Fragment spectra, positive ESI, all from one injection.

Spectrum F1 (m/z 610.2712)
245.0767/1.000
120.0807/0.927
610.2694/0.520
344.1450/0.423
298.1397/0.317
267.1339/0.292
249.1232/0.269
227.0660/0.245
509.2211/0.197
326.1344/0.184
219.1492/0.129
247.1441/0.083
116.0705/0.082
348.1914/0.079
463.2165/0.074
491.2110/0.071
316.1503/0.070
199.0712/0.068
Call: Ion C27H40N5O11+, likely [M+H]+ of C27H39N5O11; structure open. Estimated probability 1.00. tR 2.3 min.
Assigned peaks: 610.2694 C27H40N5O11+ precursor; 348.1914 C18H26N3O4+; 344.1450 C14H22N3O7+; 326.1344 C14H20N3O6+; 316.1503 C13H22N3O6+; 298.1397 C13H20N3O5+; 267.1339 C13H19N2O4+; 249.1232 C13H17N2O3+; 247.1441 C14H19N2O2+; 245.0767 C9H13N2O6+; 227.0660 C9H11N2O5+; 219.1492 C13H19N2O+; 199.0712 C8H11N2O4+; 120.0807 C8H10N+; 116.0705 C5H10NO2+

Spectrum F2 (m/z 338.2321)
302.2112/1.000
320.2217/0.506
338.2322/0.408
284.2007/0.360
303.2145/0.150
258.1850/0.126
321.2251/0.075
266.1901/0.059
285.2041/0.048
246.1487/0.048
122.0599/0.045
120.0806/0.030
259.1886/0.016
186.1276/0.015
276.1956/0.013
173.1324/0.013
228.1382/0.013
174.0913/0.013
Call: Ion C19H32NO4+, likely [M+H]+ of C19H31NO4; structure open. Estimated probability 0.95. tR 2.4 min.
Assigned peaks: 338.2322 C19H32NO4+ precursor; 320.2217 C19H30NO3+; 302.2112 C19H28NO2+; 284.2007 C19H26NO+; 266.1901 C19H24N+; 258.1850 C17H24NO+; 122.0599 C7H8NO+

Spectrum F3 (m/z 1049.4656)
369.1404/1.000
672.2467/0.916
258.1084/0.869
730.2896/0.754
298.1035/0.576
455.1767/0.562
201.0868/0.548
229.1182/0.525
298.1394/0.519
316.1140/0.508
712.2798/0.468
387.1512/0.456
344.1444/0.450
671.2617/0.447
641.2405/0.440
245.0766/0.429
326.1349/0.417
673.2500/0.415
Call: No confident match or formula. tR 2.4 min.

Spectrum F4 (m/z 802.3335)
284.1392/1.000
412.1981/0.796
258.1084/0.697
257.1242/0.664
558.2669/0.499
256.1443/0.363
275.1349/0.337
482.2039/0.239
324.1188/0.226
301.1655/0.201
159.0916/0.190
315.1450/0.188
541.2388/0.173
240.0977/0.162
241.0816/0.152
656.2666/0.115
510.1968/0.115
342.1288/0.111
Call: Ion C35H48N9O13+, likely [M+H]+ of C35H47N9O13; structure open. Class: Polypeptides. Estimated probability 0.95. tR 2.4 min.
Assigned peaks: 284.1392 C16H18N3O2+; 256.1443 C15H18N3O+; 241.0816 C10H13N2O5+; 240.0977 C10H14N3O4+; 159.0916 C10H11N2+

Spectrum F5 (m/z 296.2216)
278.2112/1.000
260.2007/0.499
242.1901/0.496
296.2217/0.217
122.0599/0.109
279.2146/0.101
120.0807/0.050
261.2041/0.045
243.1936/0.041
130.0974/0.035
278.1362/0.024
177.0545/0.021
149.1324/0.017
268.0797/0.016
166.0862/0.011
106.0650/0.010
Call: The ion is C17H30NO3+. Estimated probability 1.00. tR 2.4 min.
Assigned peaks: 296.2217 C17H30NO3+ precursor; 278.2112 C17H28NO2+; 260.2007 C17H26NO+; 242.1901 C17H24N+; 122.0599 C7H8NO+; 120.0807 C8H10N+

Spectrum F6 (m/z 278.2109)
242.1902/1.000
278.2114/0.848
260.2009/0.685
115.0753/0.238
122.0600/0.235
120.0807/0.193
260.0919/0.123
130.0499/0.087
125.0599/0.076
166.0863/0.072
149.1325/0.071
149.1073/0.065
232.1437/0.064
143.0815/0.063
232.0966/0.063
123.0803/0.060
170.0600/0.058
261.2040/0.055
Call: The ion is C17H28NO2+. Estimated probability 0.97. May be an in-source fragment of F5. tR 2.4 min.
Assigned peaks: 278.2114 C17H28NO2+ precursor; 260.2009 C17H26NO+; 242.1902 C17H24N+; 166.0863 C9H12NO2+; 149.1325 C11H17+; 125.0599 C7H9O2+; 123.0803 C8H11O+; 122.0600 C7H8NO+; 120.0807 C8H10N+; 115.0753 C6H11O2+

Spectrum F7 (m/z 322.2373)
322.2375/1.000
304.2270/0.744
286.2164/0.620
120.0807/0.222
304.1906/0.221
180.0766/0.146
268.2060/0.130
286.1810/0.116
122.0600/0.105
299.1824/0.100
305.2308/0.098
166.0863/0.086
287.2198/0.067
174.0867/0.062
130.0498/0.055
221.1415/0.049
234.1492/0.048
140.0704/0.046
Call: The ion is C19H32NO3+. Estimated probability 0.99. tR 2.5 min.
Assigned peaks: 322.2375 C19H32NO3+ precursor; 304.2270 C19H30NO2+; 286.2164 C19H28NO+; 268.2060 C19H26N+; 234.1492 C14H20NO2+; 166.0863 C9H12NO2+; 140.0704 C7H10NO2+; 130.0498 C5H8NO3+; 122.0600 C7H8NO+; 120.0807 C8H10N+

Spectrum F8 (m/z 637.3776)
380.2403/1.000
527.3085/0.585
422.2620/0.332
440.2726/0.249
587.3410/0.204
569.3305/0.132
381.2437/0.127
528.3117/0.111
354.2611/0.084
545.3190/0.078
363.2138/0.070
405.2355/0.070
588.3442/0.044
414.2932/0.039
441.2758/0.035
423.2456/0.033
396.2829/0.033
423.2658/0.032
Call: No confident match or formula. tR 2.5 min.

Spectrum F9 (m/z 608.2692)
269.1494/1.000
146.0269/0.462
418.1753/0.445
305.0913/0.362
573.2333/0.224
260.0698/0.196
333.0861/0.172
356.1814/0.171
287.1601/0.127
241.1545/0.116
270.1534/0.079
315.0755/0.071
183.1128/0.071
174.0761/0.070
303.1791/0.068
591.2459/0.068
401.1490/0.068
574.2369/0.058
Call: No annotation. tR 2.5 min.

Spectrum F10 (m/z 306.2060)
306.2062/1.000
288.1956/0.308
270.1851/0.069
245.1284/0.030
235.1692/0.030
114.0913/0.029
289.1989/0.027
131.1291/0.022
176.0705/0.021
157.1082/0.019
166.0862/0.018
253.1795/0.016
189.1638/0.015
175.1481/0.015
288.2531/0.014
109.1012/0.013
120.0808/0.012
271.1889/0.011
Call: Ion C18H28NO3+, likely [M+H]+ of C18H27NO3; structure open. Estimated probability 0.83. tR 2.6 min.
Assigned peaks: 306.2062 C18H28NO3+ precursor; 288.1956 C18H26NO2+; 270.1851 C18H24NO+; 253.1795 C15H25O3+; 235.1692 C15H23O2+; 189.1638 C14H21+; 176.0705 C10H10NO2+; 175.1481 C13H19+; 166.0862 C9H12NO2+; 114.0913 C6H12NO+; 109.1012 C8H13+
Candidates for C18H27NO3 [M+H]+, with the chance of each: CCCCCC(O)C=CCNC(Cc1ccccc1)C(=O)O (50%); COc1cc2c(cc1O)CCN1CC(CC(C)C)C(O)CC21 (4%); CC(CC(C)CCCC(C)(C)O)=Nc1ccccc1C(=O)O (3%); none of these (43%)

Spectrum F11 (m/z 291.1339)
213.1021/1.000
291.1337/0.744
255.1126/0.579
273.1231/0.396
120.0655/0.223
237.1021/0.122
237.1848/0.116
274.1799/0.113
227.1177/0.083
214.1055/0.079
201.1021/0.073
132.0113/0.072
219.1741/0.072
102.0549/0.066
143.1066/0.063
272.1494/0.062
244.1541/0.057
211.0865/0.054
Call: Ion C15H19N2O4+, likely [M+H]+ of C15H18N2O4; structure open. Estimated probability 0.92. tR 2.6 min.
Assigned peaks: 291.1337 C15H19N2O4+ precursor; 273.1231 C15H17N2O3+; 255.1126 C15H15N2O2+; 237.1021 C15H13N2O+; 227.1177 C14H15N2O+; 213.1021 C13H13N2O+; 211.0865 C13H11N2O+; 201.1021 C12H13N2O+; 143.1066 C8H15O2+; 120.0655 C4H10NO3+; 102.0549 C4H8NO2+

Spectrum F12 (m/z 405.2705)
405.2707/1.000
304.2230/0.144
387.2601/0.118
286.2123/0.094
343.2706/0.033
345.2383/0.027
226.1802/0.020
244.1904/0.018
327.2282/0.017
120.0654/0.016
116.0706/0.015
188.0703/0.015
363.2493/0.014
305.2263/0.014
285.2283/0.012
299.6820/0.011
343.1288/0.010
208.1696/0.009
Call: Ion C18H37N4O6+, likely [M+H]+ of C18H36N4O6; structure open. Estimated probability 0.80. tR 2.7 min.
Assigned peaks: 405.2707 C18H37N4O6+ precursor; 387.2601 C18H35N4O5+; 363.2493 C17H35N2O6+; 345.2383 C17H33N2O5+; 343.2706 C17H35N4O3+; 327.2282 C17H31N2O4+; 304.2230 C14H30N3O4+; 286.2123 C14H28N3O3+; 285.2283 C14H29N4O2+; 244.1904 C13H26NO3+; 226.1802 C13H24NO2+; 208.1696 C13H22NO+; 188.0703 C11H10NO2+; 120.0654 C4H10NO3+; 116.0706 C5H10NO2+

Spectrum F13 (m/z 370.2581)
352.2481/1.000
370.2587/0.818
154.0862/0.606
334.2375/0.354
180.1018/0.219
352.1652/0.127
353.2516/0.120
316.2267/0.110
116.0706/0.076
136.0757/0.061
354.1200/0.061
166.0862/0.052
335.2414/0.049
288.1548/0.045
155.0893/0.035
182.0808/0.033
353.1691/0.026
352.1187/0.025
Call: Ion C20H36NO5+, likely [M+H]+ of C20H35NO5; structure open. Estimated probability 0.84. tR 2.7 min.
Assigned peaks: 370.2587 C20H36NO5+ precursor; 352.2481 C20H34NO4+; 334.2375 C20H32NO3+; 316.2267 C20H30NO2+; 180.1018 C10H14NO2+; 166.0862 C9H12NO2+; 154.0862 C8H12NO2+; 136.0757 C8H10NO+; 116.0706 C5H10NO2+

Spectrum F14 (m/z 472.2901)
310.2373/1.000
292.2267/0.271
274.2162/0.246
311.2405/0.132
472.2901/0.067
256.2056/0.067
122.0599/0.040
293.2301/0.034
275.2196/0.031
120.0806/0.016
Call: Ion C24H42NO8+, likely [M+H]+ of C24H41NO8; structure open. Estimated probability 0.99. tR 2.7 min.
Assigned peaks: 472.2901 C24H42NO8+ precursor; 310.2373 C18H32NO3+; 292.2267 C18H30NO2+; 274.2162 C18H28NO+; 256.2056 C18H26N+; 122.0599 C7H8NO+

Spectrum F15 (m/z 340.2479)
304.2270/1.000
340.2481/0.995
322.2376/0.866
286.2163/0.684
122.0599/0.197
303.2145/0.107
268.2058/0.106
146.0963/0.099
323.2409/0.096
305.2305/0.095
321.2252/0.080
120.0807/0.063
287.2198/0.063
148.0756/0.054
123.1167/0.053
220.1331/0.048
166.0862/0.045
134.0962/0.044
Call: The ion is C19H34NO4+. Estimated probability 1.00. tR 2.7 min.
Assigned peaks: 340.2481 C19H34NO4+ precursor; 322.2376 C19H32NO3+; 304.2270 C19H30NO2+; 286.2163 C19H28NO+; 268.2058 C19H26N+; 166.0862 C9H12NO2+; 148.0756 C9H10NO+; 146.0963 C10H12N+; 134.0962 C9H12N+; 123.1167 C9H15+; 122.0599 C7H8NO+; 120.0807 C8H10N+

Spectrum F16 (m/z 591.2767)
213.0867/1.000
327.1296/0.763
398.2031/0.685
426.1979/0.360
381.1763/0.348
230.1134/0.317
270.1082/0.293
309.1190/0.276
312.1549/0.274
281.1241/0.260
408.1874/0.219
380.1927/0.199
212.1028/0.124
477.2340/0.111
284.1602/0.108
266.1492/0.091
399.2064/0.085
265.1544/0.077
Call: Ion C27H39N6O9+, likely [M+H]+ of C27H38N6O9; structure open. Estimated probability 1.00. tR 2.8 min.
Assigned peaks: 477.2340 C23H33N4O7+; 426.1979 C18H28N5O7+; 408.1874 C18H26N5O6+; 398.2031 C17H28N5O6+; 381.1763 C17H25N4O6+; 327.1296 C13H19N4O6+; 312.1549 C14H22N3O5+; 284.1602 C13H22N3O4+; 270.1082 C11H16N3O5+; 266.1492 C13H20N3O3+; 265.1544 C14H21N2O3+; 230.1134 C9H16N3O4+; 213.0867 C9H13N2O4+; 212.1028 C9H14N3O3+

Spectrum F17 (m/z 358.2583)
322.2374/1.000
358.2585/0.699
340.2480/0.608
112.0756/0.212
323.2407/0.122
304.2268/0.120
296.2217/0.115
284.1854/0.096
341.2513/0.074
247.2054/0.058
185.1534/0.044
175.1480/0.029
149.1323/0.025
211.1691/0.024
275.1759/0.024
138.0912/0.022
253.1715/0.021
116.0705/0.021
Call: Ion C19H36NO5+, likely [M+H]+ of C19H35NO5; structure open. Estimated probability 0.71. tR 2.8 min.
Assigned peaks: 358.2585 C19H36NO5+ precursor; 340.2480 C19H34NO4+; 322.2374 C19H32NO3+; 304.2268 C19H30NO2+; 296.2217 C17H30NO3+; 284.1854 C15H26NO4+; 247.2054 C17H27O+; 185.1534 C11H21O2+; 112.0756 C6H10NO+

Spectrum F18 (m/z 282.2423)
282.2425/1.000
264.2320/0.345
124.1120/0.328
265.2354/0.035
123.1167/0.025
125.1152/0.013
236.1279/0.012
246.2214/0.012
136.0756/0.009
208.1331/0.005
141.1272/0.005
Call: The ion is C17H32NO2+. Estimated probability 0.99. tR 2.8 min.
Assigned peaks: 282.2425 C17H32NO2+ precursor; 264.2320 C17H30NO+; 124.1120 C8H14N+; 123.1167 C9H15+

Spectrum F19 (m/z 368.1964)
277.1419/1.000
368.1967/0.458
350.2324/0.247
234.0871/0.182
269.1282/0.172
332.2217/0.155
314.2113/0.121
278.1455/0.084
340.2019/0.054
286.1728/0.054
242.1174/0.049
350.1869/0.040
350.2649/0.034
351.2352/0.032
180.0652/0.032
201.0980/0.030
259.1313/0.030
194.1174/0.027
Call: The ion is C21H26N3O3+. Estimated probability 0.94. tR 2.8 min.
Assigned peaks: 368.1967 C21H26N3O3+ precursor; 340.2019 C20H26N3O2+; 277.1419 C14H19N3O3+•; 269.1282 C16H17N2O2+; 242.1174 C15H16NO2+; 234.0871 C11H12N3O3+

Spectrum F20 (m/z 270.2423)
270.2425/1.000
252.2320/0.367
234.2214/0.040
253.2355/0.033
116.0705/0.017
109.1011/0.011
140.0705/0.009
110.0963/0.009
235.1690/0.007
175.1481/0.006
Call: Ion C16H32NO2+, likely [M+H]+ of C16H31NO2; structure open. Estimated probability 0.85. tR 2.9 min.
Assigned peaks: 270.2425 C16H32NO2+ precursor; 252.2320 C16H30NO+; 234.2214 C16H28N+; 116.0705 C5H10NO2+
Candidates for C16H31NO2 [M+H]+, with the chance of each: CCCCCCCC1CC(O)CC2(CCCCN2)O1 (in silico) (12%); none of these (88%)

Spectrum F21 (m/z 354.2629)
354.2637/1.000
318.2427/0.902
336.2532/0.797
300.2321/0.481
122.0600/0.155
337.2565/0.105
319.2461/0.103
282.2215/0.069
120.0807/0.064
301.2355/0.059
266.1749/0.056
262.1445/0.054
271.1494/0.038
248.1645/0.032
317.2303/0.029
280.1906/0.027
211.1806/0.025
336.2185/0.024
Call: Ion C20H36NO4+, likely [M+H]+ of C20H35NO4; structure open. Estimated probability 0.89. tR 2.9 min.
Assigned peaks: 354.2637 C20H36NO4+ precursor; 336.2532 C20H34NO3+; 318.2427 C20H32NO2+; 300.2321 C20H30NO+; 282.2215 C20H28N+; 266.1749 C15H24NO3+; 122.0600 C7H8NO+; 120.0807 C8H10N+

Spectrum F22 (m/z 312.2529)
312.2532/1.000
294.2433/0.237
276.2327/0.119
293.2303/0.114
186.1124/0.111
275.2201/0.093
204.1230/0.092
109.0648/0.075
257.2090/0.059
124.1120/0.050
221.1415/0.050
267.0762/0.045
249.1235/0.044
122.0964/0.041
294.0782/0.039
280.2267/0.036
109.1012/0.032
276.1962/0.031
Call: The ion is C18H34NO3+. Estimated probability 0.92. tR 3.0 min.
Assigned peaks: 312.2532 C18H34NO3+ precursor; 294.2433 C18H32NO2+; 280.2267 C17H30NO2+; 276.2327 C18H30NO+; 186.1124 C9H16NO3+; 124.1120 C8H14N+; 122.0964 C8H12N+; 109.1012 C8H13+; 109.0648 C7H9O+

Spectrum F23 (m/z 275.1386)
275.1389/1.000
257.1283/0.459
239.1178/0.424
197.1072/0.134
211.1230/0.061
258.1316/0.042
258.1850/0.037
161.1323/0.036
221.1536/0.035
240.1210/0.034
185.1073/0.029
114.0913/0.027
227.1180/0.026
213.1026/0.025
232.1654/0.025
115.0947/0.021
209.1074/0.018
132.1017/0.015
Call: Ion C15H19N2O3+, likely [M+H]+ of C15H18N2O3; structure open. Estimated probability 0.82. tR 3.0 min.
Assigned peaks: 275.1389 C15H19N2O3+ precursor; 257.1283 C15H17N2O2+; 239.1178 C15H15N2O+; 227.1180 C14H15N2O+; 213.1026 C13H13N2O+; 211.1230 C14H15N2+; 197.1072 C13H13N2+; 185.1073 C12H13N2+; 161.1323 C12H17+; 114.0913 C6H12NO+

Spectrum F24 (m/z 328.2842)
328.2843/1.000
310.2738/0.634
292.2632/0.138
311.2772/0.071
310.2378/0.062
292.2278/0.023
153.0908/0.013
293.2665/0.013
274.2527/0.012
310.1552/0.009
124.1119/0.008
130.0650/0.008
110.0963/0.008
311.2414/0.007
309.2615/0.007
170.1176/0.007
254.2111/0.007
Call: Ion C19H38NO3+, likely [M+H]+ of C19H37NO3; structure open. Estimated probability 0.77. tR 3.0 min.
Assigned peaks: 328.2843 C19H38NO3+ precursor; 310.2738 C19H36NO2+; 292.2632 C19H34NO+

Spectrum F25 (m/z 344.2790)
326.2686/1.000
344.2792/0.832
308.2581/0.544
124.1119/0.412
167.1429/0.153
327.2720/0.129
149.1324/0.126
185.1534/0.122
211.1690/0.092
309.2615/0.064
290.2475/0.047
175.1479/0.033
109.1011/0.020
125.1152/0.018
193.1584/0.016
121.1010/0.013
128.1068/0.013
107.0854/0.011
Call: The ion is C19H38NO4+. Estimated probability 1.00. tR 3.0 min.
Assigned peaks: 344.2792 C19H38NO4+ precursor; 326.2686 C19H36NO3+; 308.2581 C19H34NO2+; 290.2475 C19H32NO+; 211.1690 C13H23O2+; 185.1534 C11H21O2+; 167.1429 C11H19O+; 149.1324 C11H17+; 124.1119 C8H14N+

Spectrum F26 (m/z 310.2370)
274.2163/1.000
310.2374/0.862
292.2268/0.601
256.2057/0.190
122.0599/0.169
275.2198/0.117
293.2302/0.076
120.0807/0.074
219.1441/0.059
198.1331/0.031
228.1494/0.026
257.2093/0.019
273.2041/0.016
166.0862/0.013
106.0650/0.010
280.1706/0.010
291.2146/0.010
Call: Ion C18H32NO3+, likely [M+H]+ of C18H31NO3; structure open. Estimated probability 0.93. tR 3.0 min.
Assigned peaks: 310.2374 C18H32NO3+ precursor; 292.2268 C18H30NO2+; 274.2163 C18H28NO+; 256.2057 C18H26N+; 122.0599 C7H8NO+; 120.0807 C8H10N+

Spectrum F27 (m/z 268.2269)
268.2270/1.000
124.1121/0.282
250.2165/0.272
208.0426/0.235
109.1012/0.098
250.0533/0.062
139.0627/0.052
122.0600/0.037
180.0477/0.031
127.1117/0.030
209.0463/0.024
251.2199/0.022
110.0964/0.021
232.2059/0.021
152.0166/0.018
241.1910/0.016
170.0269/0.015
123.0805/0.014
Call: The ion is C16H30NO2+. Estimated probability 0.97. tR 3.0 min.
Assigned peaks: 268.2270 C16H30NO2+ precursor; 250.2165 C16H28NO+; 232.2059 C16H26N+; 127.1117 C8H15O+; 124.1121 C8H14N+; 123.0805 C8H11O+; 122.0600 C7H8NO+; 110.0964 C7H12N+; 109.1012 C8H13+

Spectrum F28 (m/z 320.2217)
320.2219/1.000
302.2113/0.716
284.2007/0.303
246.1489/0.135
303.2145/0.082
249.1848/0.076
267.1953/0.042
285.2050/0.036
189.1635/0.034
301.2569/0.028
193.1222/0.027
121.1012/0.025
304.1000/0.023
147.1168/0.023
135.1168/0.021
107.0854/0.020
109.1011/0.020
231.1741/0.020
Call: Ion C19H30NO3+, likely [M+H]+ of C19H29NO3; structure open. Estimated probability 0.77. tR 3.0 min.
Assigned peaks: 320.2219 C19H30NO3+ precursor; 302.2113 C19H28NO2+; 284.2007 C19H26NO+; 267.1953 C16H27O3+; 249.1848 C16H25O2+; 246.1489 C15H20NO2+; 189.1635 C14H21+
Candidates for C19H29NO3 [M+H]+, with the chance of each: CC12CCC3C(CC(O)C4=CC(O)CCC43C)C1CCC(=O)N2 (5%); CC12CCC3C(CCC4CC(O)CCC43C)C1CC(=NO)C2=O (5%); CC1(O)C=C2NC(=O)CCC2(C)C2CCC3(C)CC(O)CC3C21 (3%); none of these (87%)

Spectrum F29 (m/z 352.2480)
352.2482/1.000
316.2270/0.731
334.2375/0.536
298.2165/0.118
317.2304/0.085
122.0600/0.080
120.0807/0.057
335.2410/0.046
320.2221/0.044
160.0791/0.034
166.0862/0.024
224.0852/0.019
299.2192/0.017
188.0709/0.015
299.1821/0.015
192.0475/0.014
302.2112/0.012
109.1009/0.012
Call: Ion C20H34NO4+, likely [M+H]+ of C20H33NO4; structure open. Estimated probability 0.86. tR 3.0 min.
Assigned peaks: 352.2482 C20H34NO4+ precursor; 334.2375 C20H32NO3+; 320.2221 C19H30NO3+; 316.2270 C20H30NO2+; 298.2165 C20H28NO+; 122.0600 C7H8NO+; 120.0807 C8H10N+

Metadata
Source: Streptomyces sp.
Mass spectrometer: Q Exactive
Medium: ISP-2 agar
Material: culture extract
Time: 14 days
Extract: methanol
Method: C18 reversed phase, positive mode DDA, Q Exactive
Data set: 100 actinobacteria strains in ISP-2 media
Keywords: Streptomyces, Natural Products, Actinobacteria
Accession: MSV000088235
